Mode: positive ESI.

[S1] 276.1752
276.1734 100 precursor
252.9032 15
231.1162 19 C18H15+ (loss of C2H7N)
229.8875 19
216.0934 30 C17H12+•
215.0854 19
205.1008 14 C16H13+ (loss of C4H9N)
127.0978 16
84.0812 14 C5H10N+ (loss of C15H12)
58.0658 21 C3H8N+
Identity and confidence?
C20H22N+; most likely C20H21N as [M+H]+. No structure assigned. RT = 725 s.
Ranked candidates: cyclobenzaprine, CN(C)CCC=C1c2ccccc2C=Cc2ccccc21 as [M+H]+, p=30%; E-10-Hydroxyamitriptyline, CN(C)CCC=C1c2ccccc2CC(O)c2ccccc21 as [M+H-H2O]+, p=4%; CN(C)CCC=C1C=c2ccccc2=Cc2ccccc21 as [M+H]+, p=4%; none of these, p=62%

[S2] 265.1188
234.1351 65
192.0898 49 C10H12N2O2+•
118.0735 41
117.0703 82 C9H9+ (loss of C4H8N2O4)
106.0736 45
105.0703 76 C8H9+ (loss of C5H8N2O4)
95.0860 55 C7H11+ (loss of C6H6N2O4)
92.0580 70
91.0547 100 C7H7+ (loss of C6H10N2O4)
81.0705 56 C6H9+ (loss of C7H8N2O4)
Which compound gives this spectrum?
Tentative composition C13H17N2O4+. RT = 511 s

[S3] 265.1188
234.1355 78
219.1134 42 C12H15N2O2+ (loss of CH2O2)
192.0894 56 C10H12N2O2+•
118.0728 42
117.0703 100 C9H9+ (loss of C4H8N2O4)
105.0701 96 C8H9+ (loss of C5H8N2O4)
95.0862 41 C7H11+ (loss of C6H6N2O4)
92.0581 52
91.0547 95 C7H7+ (loss of C6H10N2O4)
67.0548 43 C5H7+ (loss of C8H10N2O4)
What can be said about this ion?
Tentative composition C13H17N2O4+. RT = 489 s

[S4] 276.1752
276.1744 100 precursor
252.9029 13
231.1162 17 C18H15+ (loss of C2H7N)
229.8875 14
216.0927 30 C17H12+•
215.0861 20
191.0855 11 C15H11+ (loss of C5H11N)
127.0982 12
84.0814 15 C5H10N+ (loss of C15H12)
58.0659 20 C3H8N+
Which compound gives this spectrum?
C20H22N+; most likely C20H21N as [M+H]+. No structure assigned. RT = 727 s.
Ranked candidates: cyclobenzaprine, CN(C)CCC=C1c2ccccc2C=Cc2ccccc21 as [M+H]+, p=30%; E-10-Hydroxyamitriptyline, CN(C)CCC=C1c2ccccc2CC(O)c2ccccc21 as [M+H-H2O]+, p=4%; CN(C)CCC=C1C=c2ccccc2=Cc2ccccc21 as [M+H]+, p=4%; none of these, p=62%

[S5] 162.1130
162.1134 35 precursor
116.0708 100 C5H10NO2+ (loss of C2H6O)
102.9706 15
88.0396 22 C3H6NO2+ (loss of C4H10O)
87.0558 21
85.0765 24
84.9603 79
72.0451 16 C3H6NO+ (loss of C4H10O2)
70.0658 87 C4H8N+ (loss of C3H8O3)
59.0611 37
What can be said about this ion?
Composition C7H16NO3+; not identified further. RT = 111 s

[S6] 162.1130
162.1127 26 precursor
138.9855 20
116.0709 100 C5H10NO2+ (loss of C2H6O)
98.0606 16 C5H8NO+ (loss of C2H8O2)
88.0398 26 C3H6NO2+ (loss of C4H10O)
87.0558 18
85.0765 19
84.9602 91
70.0657 72 C4H8N+ (loss of C3H8O3)
59.0611 44
Annotation?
Composition C7H16NO3+; not identified further. RT = 115 s

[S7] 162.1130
162.1130 24 precursor
116.0709 100 C5H10NO2+ (loss of C2H6O)
98.0605 21 C5H8NO+ (loss of C2H8O2)
88.0398 34 C3H6NO2+ (loss of C4H10O)
87.0558 28
85.0766 21
84.9603 79
70.0658 72 C4H8N+ (loss of C3H8O3)
60.0452 17 C2H6NO+ (loss of C5H10O2)
59.0611 33
Which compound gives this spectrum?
Composition C7H16NO3+; not identified further. RT = 109 s

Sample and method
Mass spectrometer: Q Exactive Plus
Preparation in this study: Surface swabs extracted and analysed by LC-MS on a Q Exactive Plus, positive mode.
Method: positive mode, Q Exactive Plus
Run type: standard
Dataset: 06242021-swab-project- -run-by
Accession: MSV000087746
